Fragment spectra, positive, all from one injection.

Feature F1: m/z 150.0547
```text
53.0387   6% = C4H5+ (C4H3NO2 lost)
56.0496   7%
67.0542   12% = C5H7+ (C3HNO2 lost)
89.0513   5%
90.9031   10%
94.0649   35% = C6H8N+ (C2O2 lost)
105.0697   29%
106.0654   11% = C7H8N+ (CO2 lost)
122.0596   24% = C7H8NO+ (CO lost)
132.1217   6%
150.0547   100% = C8H8NO2+ precursor
```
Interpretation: Ion formula C8H8NO2+; adduct and structure open. May be an in-source fragment. tR 1.2 min.

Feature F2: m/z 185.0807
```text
55.0180   22% = C3H3O+
58.9428   8%
79.0541   49% = C6H7+
85.0283   44% = C4H5O2+
93.0699   41% = C7H9+ (C2H4O4 lost)
107.0491   37% = C7H7O+ (C2H6O3 lost)
111.0807   12% = C7H11O+ (C2H2O3 lost)
114.9562   11%
115.9641   8%
116.9718   66%
117.9797   94%
121.0648   100% = C8H9O+ (CH2O2 + H2O lost)
125.0597   9% = C7H9O2+ (C2H4O2 lost)
132.9668   12%
139.0755   34% = C8H11O2+ (CH2O2 lost)
149.0597   46% = C9H9O2+ (2 H2O lost)
161.9695   19%
167.0704   12% = C9H11O3+ (H2O lost)
```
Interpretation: Ion formula C9H13O4+; adduct and structure open. tR 2.2 min.

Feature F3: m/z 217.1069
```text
55.0181   8% = C3H3O+
79.0541   27% = C6H7+
85.0282   16%
93.0698   82% = C7H9+
107.0489   23%
107.0855   18% = C8H11+
117.0697   27% = C9H9+
119.0858   6% = C9H11+ (CH6O5 lost)
121.0649   15% = C8H9O+ (C2H8O4 lost)
125.0961   5%
135.0803   100% = C9H11O+ (CH6O4 lost)
139.0755   5%
145.0649   10% = C10H9O+ (H8O4 lost)
153.0906   26% = C9H13O2+ (CH2O2 + H2O lost)
163.0751   76% = C10H11O2+ (3 H2O lost)
181.0857   16% = C10H13O3+ (2 H2O lost)
199.0963   76% = C10H15O4+ (H2O lost)
217.1049   11% = C10H17O5+ precursor
```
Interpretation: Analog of Hydroxysebacic acid (O=C(O)CCCCCCC(O)CC(=O)O); mass difference -2.0157, -H2. 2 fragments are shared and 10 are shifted. Likely C10H16O5, observed as [M+H]+. Treat the relationship as a lead only. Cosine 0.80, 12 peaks. tR 3.2 min.

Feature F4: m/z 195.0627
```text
58.0655   3%
89.0596   100% = C4H9O2+
90.0189   3%
92.9535   3%
107.0492   4%
107.0703   7% = C4H11O3+ (C4HNaO lost)
128.1089   3%
133.0857   23%
135.0439   13% = C8H7O2+ (H5NaO2 lost)
136.0475   4%
138.0660   4%
151.0964   4%
195.0623   23% = C8H12NaO4+ precursor
```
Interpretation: Ion formula C8H12NaO4+; adduct and structure open. This ion alone may not settle the call. tR 3.3 min.

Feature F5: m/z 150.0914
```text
74.0608   2% = C3H8NO+ (C6H4 lost)
79.0542   2% = C6H7+ (C3H5NO lost)
88.0751   2%
94.0651   14% = C6H8N+ (C3H4O lost)
105.0699   4% = C8H9+ (CH3NO lost)
107.0725   3% = C7H9N+•
108.0810   12% = C7H10N+ (C2H2O lost)
117.0019   2%
117.0574   3% = C8H7N+•
122.0961   8% = C8H12N+ (CO lost)
123.0801   5% = C8H11O+ (HCN lost)
132.0809   16% = C9H10N+ (H2O lost)
140.0419   2%
150.0913   100% = C9H12NO+ precursor
```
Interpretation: Likely formula C9H11NO ([M+H]+, ion C9H12NO+). tR 3.7 min.

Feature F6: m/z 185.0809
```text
55.0182   15% = C3H3O+
58.9429   7%
79.0541   52% = C6H7+
83.0490   10% = C5H7O+
85.0283   57% = C4H5O2+
93.0698   46% = C7H9+ (C2H4O4 lost)
95.0491   7% = C6H7O+ (C3H6O3 lost)
103.0541   6% = C8H7+ (CH6O4 lost)
107.0491   34% = C7H7O+ (C2H6O3 lost)
114.9563   6%
116.9719   53%
117.9797   69%
121.0648   100% = C8H9O+ (CH2O2 + H2O lost)
132.9664   10%
139.0755   12% = C8H11O2+ (CH2O2 lost)
149.0599   38% = C9H9O2+ (2 H2O lost)
161.9694   11%
167.0705   11% = C9H11O3+ (H2O lost)
```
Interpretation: Ion formula C9H13O4+; adduct and structure open. tR 3.7 min.

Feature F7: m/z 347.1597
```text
143.1813   3%
186.1153   12% = C12H14N2+•
199.1232   14% = C13H15N2+
200.1067   5% = C13H14NO+
214.1097   8%
227.1178   36% = C14H15N2O+
228.1009   15% = C14H14NO2+
245.1277   15% = C14H17N2O2+
255.1119   30% = C15H15N2O2+ (C3H8O3 lost)
255.2833   4%
273.1231   100% = C15H17N2O3+ (C3H6O2 lost)
274.1066   19% = C15H16NO4+ (C3H7NO lost)
287.1387   18% = C16H19N2O3+ (C2H4O2 lost)
300.7248   4%
315.1331   60% = C17H19N2O4+ (CH4O lost)
329.1494   10% = C18H21N2O4+ (H2O lost)
347.1597   100% = C18H23N2O5+ precursor
```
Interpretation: Ion formula C18H23N2O5+; adduct and structure open. tR 4.0 min.

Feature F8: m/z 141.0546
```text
55.0182   5% = C3H3O+ (C4H6O2 lost)
57.9350   4%
65.0386   4% = C5H5+ (C2H4O3 lost)
67.0543   52% = C5H7+ (C2H2O3 lost)
71.0491   84% = C4H7O+ (C3H2O2 lost)
79.0545   6% = C6H7+ (CH2O3 lost)
81.0334   14% = C5H5O+ (C2H4O2 lost)
81.0702   7%
85.0285   7% = C4H5O2+ (C3H4O lost)
95.0490   67% = C6H7O+ (CH2O2 lost)
95.0854   21%
97.0650   7% = C6H9O+ (CO2 lost)
113.0596   100% = C6H9O2+ (CO lost)
116.9718   53%
117.9701   6%
117.9799   10%
123.0442   7% = C7H7O2+ (H2O lost)
141.0547   47% = C7H9O3+ precursor
```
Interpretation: Ion formula C7H9O3+; adduct and structure open. tR 4.1 min.

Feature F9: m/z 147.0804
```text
64.9274   7%
69.0335   7% = C4H5O+ (C6H6 lost)
79.0540   5% = C6H7+ (C4H4O lost)
91.0488   6%
91.0664   7%
105.0698   35% = C8H9+ (C2H2O lost)
105.8763   4%
107.0488   4% = C7H7O+ (C3H4 lost)
117.0697   8% = C9H9+ (CH2O lost)
119.0856   30% = C9H11+ (CO lost)
122.0959   4%
123.9643   30%
129.0701   16% = C10H9+ (H2O lost)
130.0501   4%
131.0963   4%
136.1486   5%
147.0804   100% = C10H11O+ precursor
```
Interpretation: Ion formula C10H11O+; adduct and structure open. tR 4.2 min.

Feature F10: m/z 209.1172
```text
67.0544   3% = C5H7+
79.0542   4% = C6H7+
81.0695   4% = C6H9+
91.0539   10% = C7H7+
93.0699   11% = C7H9+
105.0701   6% = C8H9+
107.0854   30% = C8H11+
109.0647   14% = C7H9O+
121.1014   7%
125.0961   5%
131.0854   11%
145.1013   7%
149.0960   100% = C10H13O+ (C2H4O2 lost)
163.1111   9% = C11H15O+ (CH2O2 lost)
167.1065   59% = C10H15O2+ (C2H2O lost)
173.0953   4% = C12H13O+ (2 H2O lost)
191.1066   64% = C12H15O2+ (H2O lost)
209.1169   19% = C12H17O3+ precursor
```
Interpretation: Level 3: related to the [M+H-H2O]+ ion of 3-hydroxy-4,6-nonadienoic acid, CCC=CC=CC(O)CC(=O)O, with +C3H4O (+56.0262 Da). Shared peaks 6, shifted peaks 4. That gives C12H17O3+. The link is tentative. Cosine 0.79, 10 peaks. tR 4.3 min.

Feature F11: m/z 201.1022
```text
69.0699   22% = C5H9+
73.0646   4% = C4H9O+
79.0541   4%
95.0855   2%
97.0647   8% = C6H9O+
115.0541   3%
125.0595   2%
130.0650   6% = C9H8N+ (C3H5NO lost)
132.0807   37% = C9H10N+ (C3H3NO lost)
137.0960   4%
142.0651   5% = C10H8N+ (C2H5NO lost)
143.0702   20%
158.0839   4%
159.0915   100% = C10H11N2+ (C2H2O lost)
160.0756   7% = C10H10NO+ (C2H3N lost)
161.0806   3%
184.0756   3%
201.1013   11% = C12H13N2O+ precursor
```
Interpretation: Ion formula C12H13N2O+; adduct and structure open. May be an in-source fragment. tR 4.3 min.

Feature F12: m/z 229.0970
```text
99.9121   3%
111.9305   4%
115.0538   9% = C9H7+
130.0652   10% = C9H8N+ indolylmethyl (quinolinium)
132.0807   27% = C9H10N+ from *Cc1c[nH]c2ccccc12
142.0650   11% = C10H8N+ (C3H5NO2 lost)
146.0606   6%
159.0916   100% = C10H11N2+ tryptophan immonium
162.1583   3%
169.0762   46% = C11H9N2+ (C2H4O2 lost)
170.0599   49% = C11H8NO+ (C2H5NO lost)
183.0915   18% = C12H11N2+ (CH2O2 lost)
184.9718   4%
187.0865   64% = C11H11N2O+ (C2H2O lost)
188.0696   7% = C11H10NO2+ (C2H3N lost)
201.1022   59% = C12H13N2O+ (CO lost)
211.0864   5% = C13H11N2O+ (H2O lost)
229.0964   16% = C13H13N2O2+ precursor
```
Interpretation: [M+H-H2O]+, C13H14N2O3, CC(=O)NC(Cc1c[nH]c2ccccc12)C(=O)O, N-Acetyltryptophan [level 2]. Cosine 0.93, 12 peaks. tR 4.3 min.

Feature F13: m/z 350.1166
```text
50.0104   2%
87.0261   6% = C4H7S+
111.8919   3%
114.0372   58% = C5H8NS+
160.0425   100% = C6H10NO2S+
179.8366   3%
191.0818   10% = C10H11N2O2+
```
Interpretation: Likely formula C16H19N3O4S ([M+H]+, ion C16H20N3O4S+). tR 4.4 min.
Candidates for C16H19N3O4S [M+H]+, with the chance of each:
- 0.30 Ampicillin, CC1(C)SC2C(NC(=O)C(N)c3ccccc3)C(=O)N2C1C(=O)O
- 0.13 CC1(C)SC(C2NC(=O)C(c3ccccc3)NC2=O)NC1C(=O)O
- 0.57 other

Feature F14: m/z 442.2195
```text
55.0545   3%
60.0809   14% = C3H10N+
67.0280   2%
71.0728   5%
83.0855   2%
86.0963   46% = C5H12N+
97.1013   4% = C7H13+
98.9842   4% = H4O4P+
104.1069   100% = C5H14NO+
107.0858   2%
124.9996   22% = C2H6O4P+
125.0959   6% = C8H13O+
184.0733   79% = C5H15NO4P+
240.1202   2%
254.0226   6%
259.1540   3%
424.2113   3%
442.2188   41% = C18H37NO9P+ precursor
```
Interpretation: Likely formula C18H36NO9P ([M+H]+, ion C18H37NO9P+). tR 4.5 min.

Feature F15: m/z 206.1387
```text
55.0544   15% = C4H7+
83.0855   11% = C6H11+
97.1010   29% = C7H13+
107.0855   6% = C8H11+ (CH9NO4 lost)
125.0959   41% = C8H13O+ (CH7NO3 lost)
135.0802   6% = C9H11O+ (H9NO3 lost)
189.1117   100% = C9H17O4+ (NH3 lost)
```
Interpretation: Ion formula C9H20NO4+; adduct and structure open. tR 4.5 min.

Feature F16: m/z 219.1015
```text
79.0541   19% = C6H7+
93.0699   14% = C7H9+
95.0490   16% = C6H7O+
105.0698   16% = C8H9+
129.0696   10% = C10H9+ (C3H6O3 lost)
131.0854   18% = C10H11+ (C3H4O3 lost)
137.0597   17% = C8H9O2+ (C5H6O lost)
141.0546   33% = C7H9O3+ (C6H6 lost)
142.0773   11% = C11H10+•
145.1010   14% = C11H13+ (C2H2O3 lost)
149.0959   37% = C10H13O+ (C3H2O2 lost)
155.0854   22% = C12H11+ (CH2O2 + H2O lost)
173.0961   27% = C12H13O+ (CH2O2 lost)
177.0906   13% = C11H13O2+ (C2H2O lost)
183.0803   22% = C13H11O+ (2 H2O lost)
191.1070   10% = C12H15O2+ (CO lost)
201.0908   64% = C13H13O2+ (H2O lost)
219.1013   100% = C13H15O3+ precursor
```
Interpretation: Ion formula C13H15O3+; adduct and structure open. tR 4.6 min.

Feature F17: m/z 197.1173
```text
55.0545   49% = C4H7+
67.0543   42% = C5H7+
69.0699   28% = C5H9+
81.0698   25% = C6H9+
83.0491   62% = C5H7O+
95.0491   38% = C6H7O+
101.0597   29% = C5H9O2+ (C6H8O lost)
105.0699   50% = C8H9+ (C3H8O3 lost)
111.0440   62% = C6H7O2+ (C5H10O lost)
119.0855   24% = C9H11+ (C2H6O3 lost)
129.0545   27% = C6H9O3+ (C5H8 lost)
133.1011   100% = C10H13+ (CH2O2 + H2O lost)
135.0804   48% = C9H11O+ (C2H6O2 lost)
137.0959   25% = C9H13O+ (C2H4O2 lost)
151.1116   54% = C10H15O+ (CH2O2 lost)
161.0959   41% = C11H13O+ (2 H2O lost)
179.1066   73% = C11H15O2+ (H2O lost)
197.1167   55% = C11H17O3+ precursor
```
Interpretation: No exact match. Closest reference: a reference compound, CC(=O)CCCCC(=O)CCCCC(=O)O ([M+H-H2O]+ 211.1329), shifted by -14.0157 (-CH2). 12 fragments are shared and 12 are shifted. Ion formula C11H17O3+. Treat the relationship as a lead only. tR 4.6 min.

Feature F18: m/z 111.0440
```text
53.0388   3%
55.0181   9% = C3H3O+ (C3H4O lost)
55.0545   100% = C4H7+ (C2O2 lost)
65.0387   3%
67.0543   4% = C5H7+ (CO2 lost)
69.0334   2%
83.0490   61% = C5H7O+ (CO lost)
88.0041   14%
93.0447   2%
97.0095   25%
106.0149   4%
111.0440   28% = C6H7O2+ precursor
```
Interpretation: Ion formula C6H7O2+; adduct and structure open. May be an in-source fragment. Co-elutes with F17, which gives this ion as a fragment: possibly formed in the source. tR 4.6 min.

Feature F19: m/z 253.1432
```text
67.0542   9%
81.0698   8% = C6H9+
91.0539   8% = C7H7+
93.0697   5% = C7H9+
95.0854   6% = C7H11+
105.0697   10% = C8H9+
117.0700   10% = C9H9+
119.0852   9% = C9H11+
123.0801   5% = C8H11O+
131.0857   5% = C10H11+
135.0800   8% = C9H11O+
143.0853   6% = C11H11+
171.1168   12% = C13H15+ (CH6O4 lost)
189.1268   13% = C13H17O+ (CH2O2 + H2O lost)
199.1114   11% = C14H15O+ (3 H2O lost)
217.1218   25% = C14H17O2+ (2 H2O lost)
235.1324   100% = C14H19O3+ (H2O lost)
253.1433   12% = C14H21O4+ precursor
```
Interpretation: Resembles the [M+H]+ spectrum of 14-Hydroxy-Parthenolide (C=C1C(=O)OC2C1CCC(CO)=CCCC1(C)OC21, m/z 265.1434); the precursor differs by -C. (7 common, 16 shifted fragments) Formula C14H20O4, [M+H]+. The scaffold is a hypothesis. tR 4.7 min.

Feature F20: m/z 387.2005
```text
55.0545   43% = C4H7+
67.0543   40% = C5H7+
69.0698   74% = C5H9+
79.0541   37% = C6H7+
81.0698   25% = C6H9+
85.0282   100% = C4H5O2+
97.1011   41% = C7H13+
107.0853   27% = C8H11+
109.1011   20% = C8H13+
125.0959   54% = C8H13O+
131.0340   18% = C5H7O4+
153.0908   46% = C9H13O2+
171.1011   36% = C9H15O3+
189.1118   44% = C9H17O4+
199.0965   48% = C10H15O4+
239.1635   22% = C14H23O3+
369.1895   49% = C19H29O7+ (H2O lost)
387.2008   88% = C19H31O8+ precursor
```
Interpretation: Ion formula C19H31O8+; adduct and structure open. tR 5.5 min.

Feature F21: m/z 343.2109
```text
55.0545   14% = C4H7+
67.0542   5% = C5H7+
69.0700   8% = C5H9+
81.0698   12% = C6H9+
83.0854   5% = C6H11+
93.0698   6% = C7H9+
95.0491   8% = C6H7O+
95.0854   10% = C7H11+
123.0438   7% = C7H7O2+
129.0544   11% = C6H9O3+
135.1168   13% = C10H15+
141.0545   79% = C7H9O3+
175.1113   5% = C12H15O+
211.1323   16% = C12H19O3+
221.1172   23%
239.1273   100% = C13H19O4+
257.1378   15% = C13H21O5+ (C5H10O lost)
325.2007   42% = C18H29O5+ (H2O lost)
```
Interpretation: Likely formula C18H30O6 ([M+H]+, ion C18H31O6+). tR 5.7 min.

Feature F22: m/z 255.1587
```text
67.0544   9% = C5H7+
69.0698   12% = C5H9+
79.0542   7% = C6H7+
81.0698   10% = C6H9+
93.0699   20% = C7H9+
95.0854   22% = C7H11+
107.0854   27% = C8H11+
111.0803   9% = C7H11O+
121.1009   11% = C9H13+
123.0804   10% = C8H11O+
135.0805   7% = C9H11O+
153.0906   13% = C9H13O2+
163.1477   11% = C12H19+ (C2H4O4 lost)
191.1432   7% = C13H19O+ (CH2O2 + H2O lost)
209.1535   43% = C13H21O2+ (CH2O2 lost)
219.1380   17% = C14H19O2+ (2 H2O lost)
237.1476   18% = C14H21O3+ (H2O lost)
255.1588   100% = C14H23O4+ precursor
```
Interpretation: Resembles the [M+H-H2O]+ spectrum of 2-(6-hydroxy-6-methyloctyl)-2H-furan-5-one (CCC(C)(O)CCCCCC1C=CC(=O)O1, m/z 209.1536); the precursor differs by +CH2O2. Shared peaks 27, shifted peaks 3. That gives C14H23O4+. The scaffold is a hypothesis. tR 5.7 min.

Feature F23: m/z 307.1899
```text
57.0338   7% = C3H5O+
67.0543   16% = C5H7+
79.0541   8% = C6H7+
91.0543   14% = C7H7+
93.0697   11% = C7H9+
95.0854   12% = C7H11+
105.0699   23% = C8H9+
109.1013   13% = C8H13+
119.0853   7% = C9H11+
123.0803   22% = C8H11O+
135.0804   8% = C9H11O+
137.0958   11% = C9H13O+
145.1010   11% = C11H13+
147.0803   8% = C10H11O+
229.1573   9%
247.1689   100% = C16H23O2+ (C2H4O2 lost)
271.1690   12% = C18H23O2+ (2 H2O lost)
289.1794   39% = C18H25O3+ (H2O lost)
```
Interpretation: Ion formula C18H27O4+; adduct and structure open. tR 6.0 min.

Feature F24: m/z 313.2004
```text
55.0180   5% = C3H3O+
55.0545   63% = C4H7+
67.0542   14% = C5H7+
69.0335   8% = C4H5O+
69.0699   13% = C5H9+
79.0541   12% = C6H7+
81.0698   15% = C6H9+
83.0854   40% = C6H11+
93.0695   5% = C7H9+
97.1011   73% = C7H13+
107.0854   14% = C8H11+
111.0802   5% = C7H11O+
125.0960   72% = C8H13O+
135.0802   8% = C9H11O+
143.1065   12% = C8H15O2+
153.0909   7% = C9H13O2+
171.1017   6% = C9H15O3+
189.1120   100% = C9H17O4+
```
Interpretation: Best ion formula, uncertain: C17H29O5+. tR 6.1 min.

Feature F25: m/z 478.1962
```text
120.0807   9% = C8H10N+
164.0704   8% = C9H10NO2+
197.1064   7% = C13H13N2+
209.1064   8% = C14H13N2+
210.1149   8% = C14H14N2+•
225.1017   8% = C14H13N2O+
237.1010   7%
238.1100   14% = C15H14N2O+•
269.1283   9% = C16H17N2O2+
271.1065   9% = C15H15N2O3+
297.1233   42% = C17H17N2O3+
302.1290   10% = C19H16N3O+
316.1458   7% = C22H20O2+•
330.1572   7% = C18H22N2O4+•
390.1800   12% = C23H24N3O3+ (C3H4O3 lost)
450.2002   41%
460.1848   54% = C26H26N3O5+ (H2O lost)
478.1963   100% = C26H28N3O6+ precursor
```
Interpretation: Ion formula C26H28N3O6+; adduct and structure open. tR 6.1 min.

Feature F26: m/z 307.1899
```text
55.0178   5% = C3H3O+
98.0517   6%
163.1115   35% = C11H15O+
191.1065   100% = C12H15O2+
243.1757   8%
260.8860   10%
289.1794   76% = C18H25O3+ (H2O lost)
```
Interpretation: Ion formula C18H27O4+; adduct and structure open. tR 6.6 min.

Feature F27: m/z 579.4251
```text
57.0701   19% = C4H9+
59.0493   100% = C3H7O+
73.0280   6% = C3H5O2+
87.0441   8% = C4H7O2+
89.0597   35%
101.0962   8% = C6H13O+
103.0754   22% = C5H11O2+
112.1328   6%
133.0860   9%
147.1015   8% = C7H15O3+
159.1375   17% = C9H19O2+
```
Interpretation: Formula only (level 4): C34H58O7, [M+H]+. tR 8.2 min.

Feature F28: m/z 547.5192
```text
54.9557   3%
55.0682   2%
57.0701   7% = C4H9+
58.0653   3% = C3H8N+
67.0542   7% = C5H7+
69.0700   6% = C5H9+
81.0698   40% = C6H9+
84.0806   11% = C5H10N+
95.0853   5% = C7H11+
104.1069   5% = C5H14NO+
110.0601   5% = C6H8NO+
123.1166   65% = C9H15+
205.1429   3%
374.0201   3%
388.4214   3%
446.4315   4%
474.4294   13% = C31H56NO2+ (C4H11N lost)
547.5190   100% = C35H67N2O2+ precursor
```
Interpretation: Ion formula C35H67N2O2+; adduct and structure open. tR 8.4 min.

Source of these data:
Sample origin: Mus musculus
MS platform: Q Exactive
Sample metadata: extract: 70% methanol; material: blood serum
Title: BAAT knockout mouse metabolome
Keywords: Mouse, bile acid, BAAT
MassIVE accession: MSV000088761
